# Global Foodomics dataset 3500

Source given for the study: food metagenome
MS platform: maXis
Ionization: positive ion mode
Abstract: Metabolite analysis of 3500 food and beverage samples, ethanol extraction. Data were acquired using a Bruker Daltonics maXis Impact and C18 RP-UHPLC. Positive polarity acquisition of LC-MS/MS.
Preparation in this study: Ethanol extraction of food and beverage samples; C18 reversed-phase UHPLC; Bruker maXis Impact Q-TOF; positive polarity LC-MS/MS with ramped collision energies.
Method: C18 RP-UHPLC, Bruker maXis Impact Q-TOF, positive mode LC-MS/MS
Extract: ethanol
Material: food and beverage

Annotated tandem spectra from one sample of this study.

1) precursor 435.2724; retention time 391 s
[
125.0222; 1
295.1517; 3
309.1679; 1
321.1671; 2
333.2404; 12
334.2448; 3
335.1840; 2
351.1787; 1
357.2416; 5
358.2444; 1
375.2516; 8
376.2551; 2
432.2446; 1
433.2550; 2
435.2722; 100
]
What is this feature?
Likely formula C23H40O6 ([M+Na]+, ion C23H40NaO6+). (p = 0.97).
Fragment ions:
  125.0222: C4H6NaO3+
  295.1517: C14H24NaO5+
  309.1679: C15H26NaO5+
  333.2404: C19H34NaO3+
  335.1840: C17H28NaO5+
  351.1787: C17H28NaO6+ (loss of C6H12)
  357.2416: C21H34NaO3+ (loss of C2H6O3)
  375.2516: C21H36NaO4+ (loss of C2H4O2)
  435.2722: precursor

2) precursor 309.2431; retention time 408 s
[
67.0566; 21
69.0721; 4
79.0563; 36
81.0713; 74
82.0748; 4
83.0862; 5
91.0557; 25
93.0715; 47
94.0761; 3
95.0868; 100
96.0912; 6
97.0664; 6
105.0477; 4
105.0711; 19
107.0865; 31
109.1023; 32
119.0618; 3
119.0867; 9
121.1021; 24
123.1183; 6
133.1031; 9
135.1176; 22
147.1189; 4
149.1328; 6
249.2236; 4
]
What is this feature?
The ion is C19H33O3+. (p = 1.00).
Candidates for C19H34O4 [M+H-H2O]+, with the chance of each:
  Avocadyne Acetate, C#CCCCCCCCCCCCC(O)CC(O)COC(C)=O, p=0.11
  not listed, p=0.89
Fragment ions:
  81.0713: C6H9+
  83.0862: C6H11+
  91.0557: C7H7+
  95.0868: C7H11+
  105.0711: C8H9+
  107.0865: C8H11+
  109.1023: C8H13+
  119.0867: C9H11+
  121.1021: C9H13+
  123.1183: C9H15+
  135.1176: C10H15+
  149.1328: C11H17+
  249.2236: C17H29O+ (loss of C2H4O2)

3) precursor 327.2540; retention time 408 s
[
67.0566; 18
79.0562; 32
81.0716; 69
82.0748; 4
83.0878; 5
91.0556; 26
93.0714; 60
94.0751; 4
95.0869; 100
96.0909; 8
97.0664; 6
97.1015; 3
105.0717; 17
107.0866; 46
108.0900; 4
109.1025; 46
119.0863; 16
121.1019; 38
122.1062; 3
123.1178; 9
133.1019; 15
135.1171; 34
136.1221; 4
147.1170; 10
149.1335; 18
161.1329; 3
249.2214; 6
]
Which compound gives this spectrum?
Likely formula C19H34O4 ([M+H]+, ion C19H35O4+). Class: Fatty Acyls. (p = 0.82).
Candidates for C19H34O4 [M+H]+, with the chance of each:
  Avocadyne Acetate, C#CCCCCCCCCCCCC(O)CC(O)COC(C)=O, p=0.30
  1,2-dihydroxyheptadec-16-yn-4-yl acetate, C#CCCCCCCCCCCCC(CC(O)CO)OC(C)=O, p=0.05
  not listed, p=0.65
Fragment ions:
  91.0556: C7H7+
  95.0869: C7H11+
  107.0866: C8H11+
  109.1025: C8H13+
  119.0863: C9H11+
  121.1019: C9H13+
  123.1178: C9H15+
  133.1019: C10H13+
  135.1171: C10H15+
  147.1170: C11H15+
  149.1335: C11H17+
  249.2214: C17H29O+ (loss of C2H6O3)

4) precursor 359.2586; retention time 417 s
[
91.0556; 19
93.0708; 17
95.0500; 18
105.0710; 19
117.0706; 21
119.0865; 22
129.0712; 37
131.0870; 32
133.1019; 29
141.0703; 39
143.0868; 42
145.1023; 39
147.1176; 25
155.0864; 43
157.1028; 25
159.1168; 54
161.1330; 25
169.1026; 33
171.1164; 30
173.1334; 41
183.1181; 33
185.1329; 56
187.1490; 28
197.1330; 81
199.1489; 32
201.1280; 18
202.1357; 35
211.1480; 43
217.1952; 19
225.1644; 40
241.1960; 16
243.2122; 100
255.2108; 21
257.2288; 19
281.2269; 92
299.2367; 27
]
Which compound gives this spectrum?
The ion is C23H35O3+. (p = 1.00).
Fragment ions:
  91.0556: C7H7+
  93.0708: C7H9+
  95.0500: C6H7O+
  105.0710: C8H9+
  117.0706: C9H9+
  119.0865: C9H11+
  129.0712: C10H9+
  131.0870: C10H11+
  133.1019: C10H13+
  141.0703: C11H9+
  143.0868: C11H11+
  145.1023: C11H13+
  147.1176: C11H15+
  155.0864: C12H11+
  157.1028: C12H13+
  159.1168: C12H15+
  161.1330: C12H17+
  169.1026: C13H13+
  173.1334: C13H17+
  183.1181: C14H15+
  185.1329: C14H17+
  187.1490: C14H19+
  197.1330: C15H17+
  199.1489: C15H19+
  201.1280: C14H17O+
  202.1357: C14H18O+•
  217.1952: C16H25+
  225.1644: C17H21+
  241.1960: C18H25+
  243.2122: C18H27+
  255.2108: C19H27+
  257.2288: C19H29+
  281.2269: C21H29+ (loss of C2H6O3)

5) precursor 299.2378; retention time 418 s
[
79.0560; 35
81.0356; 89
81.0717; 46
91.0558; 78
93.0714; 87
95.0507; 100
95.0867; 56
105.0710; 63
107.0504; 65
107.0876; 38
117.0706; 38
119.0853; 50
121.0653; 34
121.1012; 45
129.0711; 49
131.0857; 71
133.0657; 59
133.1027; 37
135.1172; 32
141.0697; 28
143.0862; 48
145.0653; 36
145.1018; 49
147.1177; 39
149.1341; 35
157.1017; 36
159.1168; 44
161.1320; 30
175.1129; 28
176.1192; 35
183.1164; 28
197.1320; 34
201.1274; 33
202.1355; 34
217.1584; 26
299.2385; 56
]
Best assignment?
The ion is C21H31O+. (p = 0.99).
Fragment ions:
  93.0714: C7H9+
  95.0507: C6H7O+
  95.0867: C7H11+
  105.0710: C8H9+
  107.0504: C7H7O+
  117.0706: C9H9+
  119.0853: C9H11+
  121.0653: C8H9O+
  121.1012: C9H13+
  129.0711: C10H9+
  131.0857: C10H11+
  133.0657: C9H9O+
  133.1027: C10H13+
  135.1172: C10H15+
  141.0697: C11H9+
  143.0862: C11H11+
  145.0653: C10H9O+
  145.1018: C11H13+
  147.1177: C11H15+
  149.1341: C11H17+
  157.1017: C12H13+
  159.1168: C12H15+
  175.1129: C12H15O+
  201.1274: C14H17O+ (loss of C7H14)
  202.1355: C14H18O+•
  299.2385: precursor

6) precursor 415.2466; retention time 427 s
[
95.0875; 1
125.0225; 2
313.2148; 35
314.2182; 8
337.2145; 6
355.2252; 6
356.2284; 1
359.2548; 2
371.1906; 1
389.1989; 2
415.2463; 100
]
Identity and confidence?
Likely formula C23H36O5 ([M+Na]+, ion C23H36NaO5+). (p = 0.92).
Fragment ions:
  125.0225: C4H6NaO3+
  313.2148: C19H30NaO2+
  337.2145: C21H30NaO2+ (loss of C2H6O3)
  355.2252: C21H32NaO3+ (loss of C2H4O2)
  415.2463: precursor

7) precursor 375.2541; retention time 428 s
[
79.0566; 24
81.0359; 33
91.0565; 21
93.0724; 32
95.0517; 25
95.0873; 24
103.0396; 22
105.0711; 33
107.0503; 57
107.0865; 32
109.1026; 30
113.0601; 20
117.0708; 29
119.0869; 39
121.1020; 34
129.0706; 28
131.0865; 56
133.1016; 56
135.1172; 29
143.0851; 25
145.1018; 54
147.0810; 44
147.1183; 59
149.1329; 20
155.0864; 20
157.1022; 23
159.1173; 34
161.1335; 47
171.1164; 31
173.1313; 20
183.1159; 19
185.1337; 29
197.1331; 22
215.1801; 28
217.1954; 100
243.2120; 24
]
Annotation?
Level 3: related to the [M+H]+ ion of Bufalin, CC12CCC(O)CC1CCC1C2CCC2(C)C(c3ccc(=O)oc3)CCC12O, with -C (-12.0000 Da). (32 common, 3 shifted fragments) Ion C23H35O4+, neutral C23H34O4. The link is tentative.
Fragment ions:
  105.0711: C8H9+
  107.0503: C7H7O+
  107.0865: C8H11+
  109.1026: C8H13+
  117.0708: C9H9+
  119.0869: C9H11+
  121.1020: C9H13+
  129.0706: C10H9+
  131.0865: C10H11+
  133.1016: C10H13+
  135.1172: C10H15+
  145.1018: C11H13+
  147.0810: C10H11O+
  147.1183: C11H15+
  149.1329: C11H17+
  155.0864: C12H11+
  157.1022: C12H13+
  159.1173: C12H15+
  161.1335: C12H17+
  185.1337: C14H17+
  197.1331: C15H17+
  243.2120: C18H27+

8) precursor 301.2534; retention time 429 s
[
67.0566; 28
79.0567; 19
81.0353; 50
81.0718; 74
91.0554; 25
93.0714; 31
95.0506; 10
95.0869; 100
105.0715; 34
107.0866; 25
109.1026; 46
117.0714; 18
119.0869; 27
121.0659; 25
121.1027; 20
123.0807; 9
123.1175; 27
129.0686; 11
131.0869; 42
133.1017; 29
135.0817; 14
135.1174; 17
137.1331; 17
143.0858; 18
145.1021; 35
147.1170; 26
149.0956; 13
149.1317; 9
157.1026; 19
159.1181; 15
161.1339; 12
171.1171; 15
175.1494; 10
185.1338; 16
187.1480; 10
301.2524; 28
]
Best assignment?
The ion is C21H33O+. (p = 0.99).
Fragment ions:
  91.0554: C7H7+
  93.0714: C7H9+
  95.0506: C6H7O+
  95.0869: C7H11+
  105.0715: C8H9+
  107.0866: C8H11+
  109.1026: C8H13+
  117.0714: C9H9+
  119.0869: C9H11+
  121.0659: C8H9O+
  121.1027: C9H13+
  123.0807: C8H11O+
  123.1175: C9H15+
  131.0869: C10H11+
  133.1017: C10H13+
  135.0817: C9H11O+
  135.1174: C10H15+
  137.1331: C10H17+
  143.0858: C11H11+
  145.1021: C11H13+
  147.1170: C11H15+
  157.1026: C12H13+
  159.1181: C12H15+
  161.1339: C12H17+
  171.1171: C13H15+
  175.1494: C13H19+
  185.1338: C14H17+
  301.2524: precursor

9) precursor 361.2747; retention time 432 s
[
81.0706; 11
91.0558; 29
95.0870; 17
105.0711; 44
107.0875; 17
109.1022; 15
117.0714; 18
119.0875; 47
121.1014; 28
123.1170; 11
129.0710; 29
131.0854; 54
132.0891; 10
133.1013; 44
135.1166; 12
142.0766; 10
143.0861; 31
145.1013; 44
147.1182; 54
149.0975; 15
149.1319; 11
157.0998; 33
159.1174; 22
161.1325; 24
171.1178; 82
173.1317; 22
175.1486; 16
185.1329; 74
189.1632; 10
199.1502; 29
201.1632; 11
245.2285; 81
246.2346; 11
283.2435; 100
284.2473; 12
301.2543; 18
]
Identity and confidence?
The ion is C23H37O3+. (p = 1.00).
Fragment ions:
  81.0706: C6H9+
  95.0870: C7H11+
  105.0711: C8H9+
  109.1022: C8H13+
  117.0714: C9H9+
  121.1014: C9H13+
  123.1170: C9H15+
  129.0710: C10H9+
  131.0854: C10H11+
  133.1013: C10H13+
  143.0861: C11H11+
  145.1013: C11H13+
  147.1182: C11H15+
  149.0975: C10H13O+
  159.1174: C12H15+
  161.1325: C12H17+
  171.1178: C13H15+
  175.1486: C13H19+
  185.1329: C14H17+
  199.1502: C15H19+
  245.2285: C18H29+
  283.2435: C21H31+ (loss of C2H6O3)
  301.2543: C21H33O+ (loss of C2H4O2)

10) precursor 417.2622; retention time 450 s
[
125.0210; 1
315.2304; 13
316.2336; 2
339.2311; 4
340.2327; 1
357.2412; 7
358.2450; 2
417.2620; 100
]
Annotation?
Likely formula C23H38O5 ([M+Na]+, ion C23H38NaO5+). (p = 0.97).
Fragment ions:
  315.2304: C19H32NaO2+
  339.2311: C21H32NaO2+ (loss of C2H6O3)
  357.2412: C21H34NaO3+ (loss of C2H4O2)
  417.2620: precursor

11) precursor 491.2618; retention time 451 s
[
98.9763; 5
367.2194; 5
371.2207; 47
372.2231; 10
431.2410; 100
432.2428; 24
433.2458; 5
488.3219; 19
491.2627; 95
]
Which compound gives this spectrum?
Likely formula C25H40O8 ([M+Na]+, ion C25H40NaO8+). (p = 0.94).
Fragment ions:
  371.2207: C21H32NaO4+
  431.2410: C23H36NaO6+ (loss of C2H4O2)
  491.2627: precursor

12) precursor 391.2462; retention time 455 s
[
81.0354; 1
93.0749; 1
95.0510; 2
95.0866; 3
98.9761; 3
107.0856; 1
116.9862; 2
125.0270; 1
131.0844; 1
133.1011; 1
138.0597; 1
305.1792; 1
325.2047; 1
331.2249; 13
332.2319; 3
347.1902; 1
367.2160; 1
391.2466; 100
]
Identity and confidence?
Likely formula C21H36O5 ([M+Na]+, ion C21H36NaO5+). (p = 0.94).
Fragment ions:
  95.0866: C7H11+
  107.0856: C8H11+
  133.1011: C10H13+
  331.2249: C19H32NaO3+ (loss of C2H4O2)
  391.2466: precursor
